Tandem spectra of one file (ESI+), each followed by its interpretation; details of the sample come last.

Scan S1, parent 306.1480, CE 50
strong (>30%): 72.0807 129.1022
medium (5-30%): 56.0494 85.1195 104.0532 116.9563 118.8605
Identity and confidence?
Likely formula C12H23N3O4S ([M+H]+, ion C12H24N3O4S+). Confidence 0.97. RT = 372 s.
Possible structures for C12H23N3O4S [M+H]+ (probability): Gly-Val-Met, CSCCC(NC(=O)C(NC(=O)CN)C(C)C)C(=O)O: 0.15; something else: 0.85
Peaks: 129.1022 = C6H13N2O+ (loss of C6H11NO3S); 104.0532 = C4H10NS+; 72.0807 = C4H10N+; 56.0494 = C3H6N+

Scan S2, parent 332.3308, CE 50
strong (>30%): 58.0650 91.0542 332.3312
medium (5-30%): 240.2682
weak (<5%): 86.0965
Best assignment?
The ion is C23H42N+. Confidence 1.00. RT = 372 s.
Peaks: 332.3312 = precursor; 240.2682 = C16H34N+ (loss of C7H8); 91.0542 = C7H7+; 86.0965 = C5H12N+; 58.0650 = C3H8N+

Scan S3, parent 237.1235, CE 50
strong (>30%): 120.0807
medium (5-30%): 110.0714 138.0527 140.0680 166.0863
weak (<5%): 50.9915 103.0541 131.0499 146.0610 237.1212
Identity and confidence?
Likely formula C12H16N2O3 ([M+H]+, ion C12H17N2O3+). Confidence 0.98. RT = 372 s.
Possible structures for C12H16N2O3 [M+H]+ (probability): 2-(ethylcarbamoylamino)-3-phenylpropanoic acid, CCNC(=O)NC(Cc1ccccc1)C(=O)O: 0.14; Ala-phe, CC(N)C(=O)NC(Cc1ccccc1)C(=O)O: 0.11; beta-Ala-Phe, NCCC(=O)NC(Cc1ccccc1)C(=O)O: 0.05; something else: 0.70
Peaks: 237.1212 = precursor; 166.0863 = C9H12NO2+ (loss of C3H5NO); 120.0807 = C8H10N+ (loss of C4H7NO3); 103.0541 = C8H7+ (loss of C4H10N2O3)

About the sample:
Organism: Escherichia coli
MS platform: Thermo Orbitrap Exploris 240
Strain: clinical isolate
Material: culture supernatant
Treatment: untreated growth control
Time: 4 h
Data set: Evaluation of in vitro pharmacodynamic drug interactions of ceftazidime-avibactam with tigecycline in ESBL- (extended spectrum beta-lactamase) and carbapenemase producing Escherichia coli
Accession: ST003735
